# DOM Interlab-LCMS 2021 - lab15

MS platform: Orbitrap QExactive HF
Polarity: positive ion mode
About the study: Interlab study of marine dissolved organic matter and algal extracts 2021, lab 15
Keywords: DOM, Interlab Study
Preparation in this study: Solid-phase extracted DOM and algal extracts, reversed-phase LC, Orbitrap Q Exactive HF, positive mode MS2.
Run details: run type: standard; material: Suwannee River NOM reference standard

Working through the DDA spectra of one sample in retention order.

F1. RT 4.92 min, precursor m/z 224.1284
224.128(100) (C12H18NO3+ (precursor)); 165.055(26) (C9H9O3+ (C3H9N lost)); 93.071(10) (C7H9+); 121.065(8) (C8H9O+); 206.082(7); 206.118(6) (C12H16NO2+ (H2O lost)); 178.087(6) (C10H12NO2+ (C2H6O lost)); 196.097(4) (C10H14NO3+ (C2H4 lost))
58.066(3) (C3H8N+); 164.071(3) (C9H10NO2+ (C3H8O lost)); 79.055(3) (C6H7+); 178.123(3) (C11H16NO+ (CH2O2 lost)); 150.092(2) (C9H12NO+ (C3H6O2 lost)); 182.081(2) (C9H12NO3+ (C3H6 lost)); 178.050(2); 136.076(2) (C8H10NO+ (C4H8O2 lost))
60.082(2) (C3H10N+); 206.045(1)
ID: Composition C12H18NO3+; not identified further. Confidence 1.00.

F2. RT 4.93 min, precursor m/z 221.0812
221.081(100) (C12H13O4+ (precursor)); 175.076(26) (C11H11O2+ (CH2O2 lost)); 203.071(13) (C12H11O3+ (H2O lost)); 161.060(12) (C10H9O2+ (C2H4O2 lost)); 147.081(12) (C10H11O+ (C2H2O3 lost)); 193.086(11) (C11H13O3+ (CO lost)); 179.071(8) (C10H11O3+ (C2H2O lost)); 193.050(8) (C10H9O4+ (C2H4 lost))
175.112(7); 175.039(6) (C10H7O3+ (C2H6O lost)); 203.035(6); 133.065(6) (C9H9O+ (C3H4O3 lost)); 161.096(6); 177.091(5) (C11H13O2+ (CO2 lost)); 203.107(5); 151.075(5) (C9H11O2+ (C3H2O2 lost))
119.086(4) (C9H11+); 165.055(4) (C9H9O3+ (C3H4O lost))
ID: Composition C12H13O4+; not identified further. Confidence 1.00.

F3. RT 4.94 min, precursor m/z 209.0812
209.081(100) (C11H13O4+ (precursor)); 163.076(24) (C10H11O2+ (CH2O2 lost)); 191.071(14) (C11H11O3+ (H2O lost)); 163.039(10) (C9H7O3+ (C2H6O lost)); 149.060(9) (C9H9O2+ (C2H4O2 lost)); 181.086(9) (C10H13O3+ (CO lost)); 135.081(9) (C9H11O+ (C2H2O3 lost)); 181.050(6) (C9H9O4+ (C2H4 lost))
191.034(6); 121.065(6) (C8H9O+ (C3H4O3 lost)); 149.096(5); 135.044(5) (C8H7O2+ (C3H6O2 lost)); 165.055(4) (C9H9O3+ (C2H4O lost)); 181.065(4); 167.071(4) (C9H11O3+ (C2H2O lost)); 163.112(4)
139.076(4) (C8H11O2+ (C3H2O2 lost)); 191.082(3)
ID: Composition C11H13O4+; not identified further. Confidence 0.99.

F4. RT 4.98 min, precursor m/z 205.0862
205.087(100) (C12H13O3+ (precursor)); 159.081(19) (C11H11O+ (CH2O2 lost)); 177.055(15) (C10H9O3+ (C2H4 lost)); 177.091(15) (C11H13O2+ (CO lost)); 187.076(10) (C12H11O2+ (H2O lost)); 163.076(9) (C10H11O2+ (C2H2O lost)); 131.086(8) (C10H11+ (C2H2O3 lost)); 149.060(7) (C9H9O2+ (C3H4O lost))
187.040(6); 145.065(6) (C10H9O+ (C2H4O2 lost)); 161.096(5) (C11H13O+ (CO2 lost)); 105.070(5) (C8H9+); 135.081(5) (C9H11O+ (C3H2O2 lost)); 149.096(5) (C10H13O+ (C2O2 lost)); 133.065(4) (C9H9O+ (C3H4O2 lost)); 145.101(4)
161.060(4) (C10H9O2+ (C2H4O lost)); 159.044(4) (C10H7O2+ (C2H6O lost))
ID: Composition C12H13O3+; not identified further. Possibly formed in the source. Confidence 0.98.

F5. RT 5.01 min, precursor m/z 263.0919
263.091(100) (C14H15O5+ (precursor)); 217.086(33) (C13H13O3+ (CH2O2 lost)); 189.091(16) (C12H13O2+ (C2H2O3 lost)); 217.050(15) (C12H9O4+ (C2H6O lost)); 203.070(13) (C12H11O3+ (C2H4O2 lost)); 245.081(13); 245.044(13); 245.093(10)
175.075(10) (C11H11O2+ (C3H4O3 lost)); 189.055(9) (C11H9O3+ (C3H6O2 lost)); 235.096(9); 235.060(8); 217.097(6); 245.117(6); 217.123(6); 199.076(6) (C13H11O2+ (CH2O2 + H2O lost))
147.081(6) (C10H11O+); 173.096(5) (C12H13O+ (C2H2O4 lost))
ID: Composition C14H15O5+; not identified further. Confidence 1.00.

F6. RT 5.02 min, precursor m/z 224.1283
224.128(100) (C12H18NO3+ (precursor)); 165.055(25) (C9H9O3+ (C3H9N lost)); 93.070(11) (C7H9+); 121.065(10) (C8H9O+); 206.081(7); 206.118(6) (C12H16NO2+ (H2O lost)); 178.086(4) (C10H12NO2+ (C2H6O lost)); 164.071(3) (C9H10NO2+ (C3H8O lost))
79.055(3) (C6H7+); 58.066(3) (C3H8N+); 178.123(3) (C11H16NO+ (CH2O2 lost)); 196.097(2) (C10H14NO3+ (C2H4 lost)); 168.066(2) (C8H10NO3+ (C4H8 lost)); 60.081(2) (C3H10N+); 150.091(2) (C9H12NO+ (C3H6O2 lost)); 219.111(2)
206.045(2); 178.050(1)
ID: Composition C12H18NO3+; not identified further. Confidence 1.00.

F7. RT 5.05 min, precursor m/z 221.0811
221.081(100) (C12H13O4+ (precursor)); 175.076(25) (C11H11O2+ (CH2O2 lost)); 203.071(13) (C12H11O3+ (H2O lost)); 147.081(11) (C10H11O+ (C2H2O3 lost)); 193.086(11) (C11H13O3+ (CO lost)); 161.060(10) (C10H9O2+ (C2H4O2 lost)); 193.050(9) (C10H9O4+ (C2H4 lost)); 175.112(8)
179.070(7) (C10H11O3+ (C2H2O lost)); 193.097(7); 203.034(6); 161.096(6); 175.039(6) (C10H7O3+ (C2H6O lost)); 133.065(5) (C9H9O+ (C3H4O3 lost)); 203.107(5); 119.086(5) (C9H11+)
175.087(5); 151.076(5) (C9H11O2+ (C3H2O2 lost))
ID: Composition C12H13O4+; not identified further. Confidence 1.00.

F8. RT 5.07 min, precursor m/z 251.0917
251.091(100) (C13H15O5+ (precursor)); 205.086(32) (C12H13O3+ (CH2O2 lost)); 233.081(17) (C13H13O4+ (H2O lost)); 205.051(16) (C11H9O4+ (C2H6O lost)); 191.071(15) (C11H11O3+ (C2H4O2 lost)); 177.091(13) (C11H13O2+ (C2H2O3 lost)); 163.075(12) (C10H11O2+ (C3H4O3 lost)); 233.129(12)
205.098(11); 187.075(11) (C12H11O2+ (CH2O2 + H2O lost)); 233.093(10); 177.055(9) (C10H9O3+ (C3H6O2 lost)); 159.081(8) (C11H11O+ (C2H4O4 lost)); 223.075(8); 191.034(7) (C10H7O4+ (C3H8O lost)); 233.044(7)
161.096(6) (C11H13O+ (C2H2O4 lost)); 223.111(6)
ID: Composition C13H15O5+; not identified further. Confidence 1.00.

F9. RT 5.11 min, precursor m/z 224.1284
224.128(100) (C12H18NO3+ (precursor)); 165.055(28) (C9H9O3+ (C3H9N lost)); 93.071(9) (C7H9+); 121.065(9) (C8H9O+); 178.087(6) (C10H12NO2+ (C2H6O lost)); 206.081(5); 58.066(4) (C3H8N+); 206.118(4) (C12H16NO2+ (H2O lost))
178.123(4) (C11H16NO+ (CH2O2 lost)); 60.082(3) (C3H10N+); 79.055(3) (C6H7+); 164.071(3) (C9H10NO2+ (C3H8O lost)); 196.097(3) (C10H14NO3+ (C2H4 lost)); 150.091(2) (C9H12NO+ (C3H6O2 lost)); 218.800(2); 178.050(2)
164.107(2) (C10H14NO+ (C2H4O2 lost)); 168.066(1) (C8H10NO3+ (C4H8 lost))
ID: Composition C12H18NO3+; not identified further. Confidence 1.00.

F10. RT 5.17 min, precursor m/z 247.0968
247.096(100) (C14H15O4+ (precursor)); 201.091(25) (C13H13O2+ (CH2O2 lost)); 201.055(14) (C12H9O3+ (C2H6O lost)); 219.066(14) (C12H11O4+ (C2H4 lost)); 187.076(13) (C12H11O2+ (C2H4O2 lost)); 229.086(13) (C14H13O3+ (H2O lost)); 173.096(11) (C12H13O+ (C2H2O3 lost)); 219.102(11) (C13H15O3+ (CO lost))
229.050(10); 173.060(9) (C11H9O2+ (C3H6O2 lost)); 159.081(9) (C11H11O+ (C3H4O3 lost)); 205.050(6) (C11H9O4+ (C3H6 lost)); 219.029(6); 191.070(6) (C11H11O3+ (C3H4O lost)); 175.076(6) (C11H11O2+ (C3H4O2 lost)); 177.055(6) (C10H9O3+ (C4H6O lost))
205.086(6) (C12H13O3+ (C2H2O lost)); 145.065(5) (C10H9O+)
ID: Composition C14H15O4+; not identified further. Confidence 0.99.

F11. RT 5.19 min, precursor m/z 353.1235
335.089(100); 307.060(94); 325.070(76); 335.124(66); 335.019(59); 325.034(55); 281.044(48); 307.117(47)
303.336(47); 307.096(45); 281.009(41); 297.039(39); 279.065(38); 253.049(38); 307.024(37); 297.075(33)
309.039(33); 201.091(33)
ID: Not annotated.

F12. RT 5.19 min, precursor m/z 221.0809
221.081(100) (C12H13O4+ (precursor)); 175.076(29) (C11H11O2+ (CH2O2 lost)); 203.071(15) (C12H11O3+ (H2O lost)); 193.086(15) (C11H13O3+ (CO lost)); 147.081(13) (C10H11O+ (C2H2O3 lost)); 175.112(11); 161.060(11) (C10H9O2+ (C2H4O2 lost)); 203.034(9)
179.070(9) (C10H11O3+ (C2H2O lost)); 193.050(8) (C10H9O4+ (C2H4 lost)); 161.096(8); 175.039(7) (C10H7O3+ (C2H6O lost)); 133.065(6) (C9H9O+ (C3H4O3 lost)); 175.087(6); 203.107(6); 151.075(5) (C9H11O2+ (C3H2O2 lost))
119.086(5) (C9H11+); 177.055(4) (C10H9O3+ (C2H4O lost))
ID: Composition C12H13O4+; not identified further. Confidence 1.00.

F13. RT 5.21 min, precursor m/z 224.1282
224.128(100) (C12H18NO3+ (precursor)); 165.055(27) (C9H9O3+ (C3H9N lost)); 93.070(9) (C7H9+); 178.087(9) (C10H12NO2+ (C2H6O lost)); 121.065(8) (C8H9O+); 206.081(6); 58.066(4) (C3H8N+); 196.097(3) (C10H14NO3+ (C2H4 lost))
60.081(3) (C3H10N+); 206.118(3) (C12H16NO2+ (H2O lost)); 178.050(3); 164.071(3) (C9H10NO2+ (C3H8O lost)); 79.055(2) (C6H7+); 150.091(2) (C9H12NO+ (C3H6O2 lost)); 206.045(2); 178.123(2) (C11H16NO+ (CH2O2 lost))
182.081(2) (C9H12NO3+ (C3H6 lost)); 196.076(2)
ID: Composition C12H18NO3+; not identified further. Confidence 1.00.

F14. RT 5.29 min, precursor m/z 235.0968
235.096(100) (C13H15O4+ (precursor)); 189.091(25) (C12H13O2+ (CH2O2 lost)); 175.075(15) (C11H11O2+ (C2H4O2 lost)); 217.087(14) (C13H13O3+ (H2O lost)); 189.055(14) (C11H9O3+ (C2H6O lost)); 161.096(10) (C11H13O+ (C2H2O3 lost)); 207.066(9) (C11H11O4+ (C2H4 lost)); 207.102(9) (C12H15O3+ (CO lost))
217.049(8); 193.086(7) (C11H13O3+ (C2H2O lost)); 147.081(7) (C10H11O+ (C3H4O3 lost)); 161.060(6) (C10H9O2+ (C3H6O2 lost)); 179.107(6) (C11H15O2+ (C2O2 lost)); 175.039(5) (C10H7O3+ (C3H8O lost)); 171.080(4) (C12H11O+ (CH2O2 + H2O lost)); 191.070(4) (C11H11O3+ (C2H4O lost))
211.017(4); 175.112(4)
ID: Composition C13H15O4+; not identified further. Confidence 1.00.

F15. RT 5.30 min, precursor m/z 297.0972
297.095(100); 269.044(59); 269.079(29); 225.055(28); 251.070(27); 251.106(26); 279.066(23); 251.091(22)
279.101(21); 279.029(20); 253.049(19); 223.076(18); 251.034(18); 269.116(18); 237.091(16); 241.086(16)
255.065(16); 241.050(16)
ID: Unassigned.

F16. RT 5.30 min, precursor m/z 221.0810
221.081(100) (C12H13O4+ (precursor)); 175.076(27) (C11H11O2+ (CH2O2 lost)); 203.070(13) (C12H11O3+ (H2O lost)); 193.086(12) (C11H13O3+ (CO lost)); 147.081(11) (C10H11O+ (C2H2O3 lost)); 161.060(10) (C10H9O2+ (C2H4O2 lost)); 175.112(9); 193.050(9) (C10H9O4+ (C2H4 lost))
175.039(8) (C10H7O3+ (C2H6O lost)); 161.096(8); 179.071(8) (C10H11O3+ (C2H2O lost)); 203.034(7); 203.107(6); 133.065(5) (C9H9O+ (C3H4O3 lost)); 203.081(5); 119.086(5) (C9H11+)
177.091(5) (C11H13O2+ (CO2 lost)); 151.076(4) (C9H11O2+ (C3H2O2 lost))
ID: Composition C12H13O4+; not identified further. Confidence 1.00.

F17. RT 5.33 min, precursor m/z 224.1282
224.128(100) (C12H18NO3+ (precursor)); 165.055(28) (C9H9O3+ (C3H9N lost)); 206.118(10) (C12H16NO2+ (H2O lost)); 121.065(9) (C8H9O+); 93.070(9) (C7H9+); 178.087(8) (C10H12NO2+ (C2H6O lost)); 206.081(7); 160.112(3) (C11H14N+ (CH2O2 + H2O lost))
148.076(3) (C9H10NO+ (C3H8O2 lost)); 58.066(3) (C3H8N+); 79.055(2) (C6H7+); 196.096(2); 60.082(2) (C3H10N+); 178.123(2) (C11H16NO+ (CH2O2 lost)); 150.092(2) (C9H12NO+ (C3H6O2 lost)); 164.071(2) (C9H10NO2+ (C3H8O lost))
188.107(2) (C12H14NO+ (2 H2O lost)); 178.050(2)
ID: Composition C12H18NO3+; not identified further. Confidence 1.00.

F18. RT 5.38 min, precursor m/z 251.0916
251.091(100) (C13H15O5+ (precursor)); 205.086(28) (C12H13O3+ (CH2O2 lost)); 191.070(18) (C11H11O3+ (C2H4O2 lost)); 233.081(14) (C13H13O4+ (H2O lost)); 205.050(13) (C11H9O4+ (C2H6O lost)); 177.091(12) (C11H13O2+ (C2H2O3 lost)); 163.075(10) (C10H11O2+ (C3H4O3 lost)); 187.076(8) (C12H11O2+ (CH2O2 + H2O lost))
223.076(7); 159.081(7) (C11H11O+ (C2H4O4 lost)); 177.055(7) (C10H9O3+ (C3H6O2 lost)); 161.096(6) (C11H13O+ (C2H2O4 lost)); 233.045(6); 223.097(6) (C12H15O4+ (CO lost)); 233.093(6); 223.111(6)
205.097(6); 205.122(5)
ID: Composition C13H15O5+; not identified further. Confidence 1.00.

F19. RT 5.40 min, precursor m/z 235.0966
235.096(100) (C13H15O4+ (precursor)); 189.091(31) (C12H13O2+ (CH2O2 lost)); 175.076(17) (C11H11O2+ (C2H4O2 lost)); 217.086(17) (C13H13O3+ (H2O lost)); 189.055(14) (C11H9O3+ (C2H6O lost)); 161.096(12) (C11H13O+ (C2H2O3 lost)); 207.065(11) (C11H11O4+ (C2H4 lost)); 217.050(10)
147.081(9) (C10H11O+ (C3H4O3 lost)); 161.060(9) (C10H9O2+ (C3H6O2 lost)); 207.102(8) (C12H15O3+ (CO lost)); 179.107(6) (C11H15O2+ (C2O2 lost)); 193.086(6) (C11H13O3+ (C2H2O lost)); 175.039(6) (C10H7O3+ (C3H8O lost)); 179.070(5) (C10H11O3+ (C3H4O lost)); 191.071(5) (C11H11O3+ (C2H4O lost))
175.112(4); 145.101(4) (C11H13+ (C2H2O4 lost))
ID: Composition C13H15O4+; not identified further. Confidence 1.00.

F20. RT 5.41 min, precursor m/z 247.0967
247.097(100) (C14H15O4+ (precursor)); 201.091(25) (C13H13O2+ (CH2O2 lost)); 219.102(13) (C13H15O3+ (CO lost)); 201.055(12) (C12H9O3+ (C2H6O lost)); 229.086(12) (C14H13O3+ (H2O lost)); 229.134(12); 187.076(11) (C12H11O2+ (C2H4O2 lost)); 173.096(10) (C12H13O+ (C2H2O3 lost))
159.081(10) (C11H11O+ (C3H4O3 lost)); 219.065(10) (C12H11O4+ (C2H4 lost)); 229.050(9); 205.086(7) (C12H13O3+ (C2H2O lost)); 219.077(7); 173.060(7) (C11H9O2+ (C3H6O2 lost)); 219.029(7); 205.050(5) (C11H9O4+ (C3H6 lost))
175.075(5) (C11H11O2+ (C3H4O2 lost)); 229.098(5)
ID: Composition C14H15O4+; not identified further. Confidence 1.00.

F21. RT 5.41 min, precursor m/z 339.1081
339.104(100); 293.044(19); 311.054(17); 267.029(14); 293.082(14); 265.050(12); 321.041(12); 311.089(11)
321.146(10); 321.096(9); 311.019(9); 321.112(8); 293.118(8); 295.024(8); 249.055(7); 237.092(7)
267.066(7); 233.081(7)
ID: Not annotated.

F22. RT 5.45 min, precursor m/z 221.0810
221.081(100) (C12H13O4+ (precursor)); 175.076(25) (C11H11O2+ (CH2O2 lost)); 203.071(13) (C12H11O3+ (H2O lost)); 193.086(13) (C11H13O3+ (CO lost)); 161.060(11) (C10H9O2+ (C2H4O2 lost)); 175.112(11); 147.081(10) (C10H11O+ (C2H2O3 lost)); 161.096(9)
179.070(7) (C10H11O3+ (C2H2O lost)); 203.034(7); 193.050(6) (C10H9O4+ (C2H4 lost)); 203.107(6); 151.075(5) (C9H11O2+ (C3H2O2 lost)); 175.039(5) (C10H7O3+ (C2H6O lost)); 133.065(5) (C9H9O+ (C3H4O3 lost)); 119.086(5) (C9H11+)
165.055(4) (C9H9O3+ (C3H4O lost)); 177.091(4) (C11H13O2+ (CO2 lost))
ID: Composition C12H13O4+; not identified further. Confidence 1.00.

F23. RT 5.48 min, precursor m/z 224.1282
224.128(100) (C12H18NO3+ (precursor)); 165.055(25) (C9H9O3+ (C3H9N lost)); 121.065(9) (C8H9O+); 93.070(9) (C7H9+); 178.086(6) (C10H12NO2+ (C2H6O lost)); 206.081(6); 196.097(5) (C10H14NO3+ (C2H4 lost)); 206.118(3) (C12H16NO2+ (H2O lost))
58.066(3) (C3H8N+); 164.071(3) (C9H10NO2+ (C3H8O lost)); 150.092(3) (C9H12NO+ (C3H6O2 lost)); 60.082(2) (C3H10N+); 182.081(2) (C9H12NO3+ (C3H6 lost)); 79.055(2) (C6H7+); 136.076(2) (C8H10NO+ (C4H8O2 lost)); 178.123(2) (C11H16NO+ (CH2O2 lost))
178.050(1); 138.055(1) (C7H8NO2+ (C5H10O lost))
ID: Composition C12H18NO3+; not identified further. Confidence 1.00.

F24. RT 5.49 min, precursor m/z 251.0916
251.091(100) (C13H15O5+ (precursor)); 205.086(27) (C12H13O3+ (CH2O2 lost)); 233.081(15) (C13H13O4+ (H2O lost)); 191.071(13) (C11H11O3+ (C2H4O2 lost)); 223.097(10) (C12H15O4+ (CO lost)); 205.050(10) (C11H9O4+ (C2H6O lost)); 177.091(10) (C11H13O2+ (C2H2O3 lost)); 223.076(8)
163.075(8) (C10H11O2+ (C3H4O3 lost)); 159.081(7) (C11H11O+ (C2H4O4 lost)); 233.093(7); 223.111(6); 205.097(6); 177.055(5) (C10H9O3+ (C3H6O2 lost)); 209.081(5) (C11H13O4+ (C2H2O lost)); 205.123(5)
233.046(5); 187.075(5) (C12H11O2+ (CH2O2 + H2O lost))
ID: Composition C13H15O5+; not identified further. Confidence 1.00.

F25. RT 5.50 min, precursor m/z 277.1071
277.107(100) (C15H17O5+ (precursor)); 231.102(26) (C14H15O3+ (CH2O2 lost)); 231.065(20) (C13H11O4+ (C2H6O lost)); 217.086(17) (C13H13O3+ (C2H4O2 lost)); 259.096(16); 231.113(14); 203.070(14) (C12H11O3+ (C3H6O2 lost)); 259.109(12)
189.091(11) (C12H13O2+ (C3H4O3 lost)); 213.091(11) (C14H13O2+ (CH2O2 + H2O lost)); 203.107(10) (C13H15O2+ (C2H2O3 lost)); 175.076(10) (C11H11O2+); 217.050(9) (C12H9O4+ (C3H8O lost)); 259.058(9); 187.076(8) (C12H11O2+ (C3H6O3 lost)); 185.096(8) (C13H13O+ (C2H4O4 lost))
249.076(7); 189.055(7) (C11H9O3+ (C4H8O2 lost))
ID: Composition C15H17O5+; not identified further. Confidence 1.00.

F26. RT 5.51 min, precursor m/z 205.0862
205.086(100) (C12H13O3+ (precursor)); 159.081(18) (C11H11O+ (CH2O2 lost)); 177.091(16) (C11H13O2+ (CO lost)); 177.055(11) (C10H9O3+ (C2H4 lost)); 187.076(11) (C12H11O2+ (H2O lost)); 163.075(9) (C10H11O2+ (C2H2O lost)); 131.086(9) (C10H11+ (C2H2O3 lost)); 159.117(7)
135.081(6) (C9H11O+ (C3H2O2 lost)); 145.101(6); 145.065(5) (C10H9O+ (C2H4O2 lost)); 149.096(5) (C10H13O+ (C2O2 lost)); 187.039(4); 161.096(4) (C11H13O+ (CO2 lost)); 149.060(4) (C9H9O2+ (C3H4O lost)); 105.070(4) (C8H9+)
121.065(4) (C8H9O+ (C4H4O2 lost)); 187.112(3)
ID: Composition C12H13O3+; not identified further. Possibly formed in the source. Confidence 0.98. Co-elutes with F24, which gives this ion as a fragment: possibly formed in the source.

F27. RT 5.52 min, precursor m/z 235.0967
235.097(100) (C13H15O4+ (precursor)); 189.091(29) (C12H13O2+ (CH2O2 lost)); 217.086(17) (C13H13O3+ (H2O lost)); 175.075(17) (C11H11O2+ (C2H4O2 lost)); 189.055(11) (C11H9O3+ (C2H6O lost)); 161.096(11) (C11H13O+ (C2H2O3 lost)); 207.102(11) (C12H15O3+ (CO lost)); 217.050(9)
207.066(9) (C11H11O4+ (C2H4 lost)); 147.081(8) (C10H11O+ (C3H4O3 lost)); 161.060(8) (C10H9O2+ (C3H6O2 lost)); 179.107(6) (C11H15O2+ (C2O2 lost)); 193.086(6) (C11H13O3+ (C2H2O lost)); 175.039(5) (C10H7O3+ (C3H8O lost)); 191.070(4) (C11H11O3+ (C2H4O lost)); 179.070(4) (C10H11O3+ (C3H4O lost))
145.101(4) (C11H13+ (C2H2O4 lost)); 189.127(4)
ID: Composition C13H15O4+; not identified further. Confidence 1.00.

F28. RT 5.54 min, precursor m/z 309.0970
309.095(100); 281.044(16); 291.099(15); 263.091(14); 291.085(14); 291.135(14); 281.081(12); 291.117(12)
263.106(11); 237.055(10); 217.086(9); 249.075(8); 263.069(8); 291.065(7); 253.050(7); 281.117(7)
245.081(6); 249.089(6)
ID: No annotation.

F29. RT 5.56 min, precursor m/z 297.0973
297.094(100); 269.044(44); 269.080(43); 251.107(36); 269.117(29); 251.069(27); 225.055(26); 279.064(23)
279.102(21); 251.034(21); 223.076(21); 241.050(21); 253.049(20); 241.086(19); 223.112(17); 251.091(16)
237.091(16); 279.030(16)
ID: Unknown.
